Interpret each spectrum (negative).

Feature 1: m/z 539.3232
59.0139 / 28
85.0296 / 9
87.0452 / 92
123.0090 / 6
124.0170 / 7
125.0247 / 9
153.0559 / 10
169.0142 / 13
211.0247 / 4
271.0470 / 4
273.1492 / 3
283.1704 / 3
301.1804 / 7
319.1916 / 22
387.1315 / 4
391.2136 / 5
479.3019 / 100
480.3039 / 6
The ion is C29H47O9-. Class: Steroids and steroid derivatives. Collision energy 27.5.
Assigned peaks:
- 479.3019 C27H43O7-
- 391.2136 C22H31O6-
- 319.1916 C19H27O4-
- 301.1804 C19H25O3-
- 271.0470 C11H11O8-
- 169.0142 C7H5O5-
- 153.0559 C8H9O3-
- 125.0247 C6H5O3-
- 87.0452 C4H7O2-
- 85.0296 C4H5O2-
- 59.0139 C2H3O2-

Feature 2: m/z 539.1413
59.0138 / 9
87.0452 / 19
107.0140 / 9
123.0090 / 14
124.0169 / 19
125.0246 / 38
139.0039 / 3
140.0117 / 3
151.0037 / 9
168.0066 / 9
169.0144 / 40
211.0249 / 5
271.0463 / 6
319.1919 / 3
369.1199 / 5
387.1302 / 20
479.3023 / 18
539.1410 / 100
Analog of [3,4,5-trihydroxy-6-(3,4,5-trihydroxybenzoyl)oxyoxan-2-yl]methyl 3,4,5-trihydroxybenzoate (O=C(OCC1OC(OC(=O)c2cc(O)c(O)c(O)c2)C(O)C(O)C1O)c1cc(O)c(O)c(O)c1); mass difference +56.0626, +C4H8. Formula C24H28O14, [M-H]-. The formula is firmer than the structure. Collision energy 27.5.
Assigned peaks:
- 539.1410 C24H27O14- precursor
- 387.1302 C17H23O10-
- 369.1199 C17H21O9-
- 271.0463 C11H11O8-
- 211.0249 C9H7O6-
- 169.0144 C7H5O5-
- 168.0066 C7H4O5-•
- 125.0246 C6H5O3-
- 124.0169 C6H4O3-•
- 59.0138 C2H3O2-

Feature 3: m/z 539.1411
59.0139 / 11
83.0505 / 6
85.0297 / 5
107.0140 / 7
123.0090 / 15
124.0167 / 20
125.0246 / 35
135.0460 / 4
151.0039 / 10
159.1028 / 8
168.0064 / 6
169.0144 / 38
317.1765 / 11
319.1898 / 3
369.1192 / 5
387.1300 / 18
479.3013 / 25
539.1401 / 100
Likely formula C24H28O14 ([M-H]-, ion C24H27O14-). Collision energy 27.5.
Assigned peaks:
- 539.1401 C24H27O14- precursor
- 387.1300 C17H23O10-
- 369.1192 C17H21O9-
- 169.0144 C7H5O5-
- 168.0064 C7H4O5-•
- 159.1028 C8H15O3-
- 135.0460 C8H7O2-
- 125.0246 C6H5O3-
- 124.0167 C6H4O3-•
- 85.0297 C4H5O2-
- 83.0505 C5H7O-
- 59.0139 C2H3O2-

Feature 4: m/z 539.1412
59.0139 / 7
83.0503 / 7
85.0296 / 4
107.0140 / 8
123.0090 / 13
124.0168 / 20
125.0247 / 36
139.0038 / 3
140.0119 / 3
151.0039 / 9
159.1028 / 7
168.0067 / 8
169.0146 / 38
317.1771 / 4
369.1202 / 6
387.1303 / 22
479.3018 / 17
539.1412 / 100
Likely formula C24H28O14 ([M-H]-, ion C24H27O14-). Collision energy 27.5.
Assigned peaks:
- 539.1412 C24H27O14- precursor
- 387.1303 C17H23O10-
- 369.1202 C17H21O9-
- 169.0146 C7H5O5-
- 168.0067 C7H4O5-•
- 159.1028 C8H15O3-
- 125.0247 C6H5O3-
- 124.0168 C6H4O3-•
- 85.0296 C4H5O2-
- 83.0503 C5H7O-
- 59.0139 C2H3O2-

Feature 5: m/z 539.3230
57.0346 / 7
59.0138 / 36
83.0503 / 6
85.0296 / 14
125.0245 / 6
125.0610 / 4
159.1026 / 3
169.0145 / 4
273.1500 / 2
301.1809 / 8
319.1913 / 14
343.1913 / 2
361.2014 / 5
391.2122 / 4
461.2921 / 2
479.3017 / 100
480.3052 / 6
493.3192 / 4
The ion is C29H47O9-. Class: Steroids and steroid derivatives. Collision energy 27.5.
Assigned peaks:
- 493.3192 C28H45O7-
- 479.3017 C27H43O7-
- 361.2014 C21H29O5-
- 319.1913 C19H27O4-
- 301.1809 C19H25O3-
- 169.0145 C7H5O5-
- 125.0245 C6H5O3-
- 85.0296 C4H5O2-
- 83.0503 C5H7O-
- 59.0138 C2H3O2-
- 57.0346 C3H5O-

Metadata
Species named by the depositors: Stachyurus yunnanensis
Instrument: Q Exactive
Dataset: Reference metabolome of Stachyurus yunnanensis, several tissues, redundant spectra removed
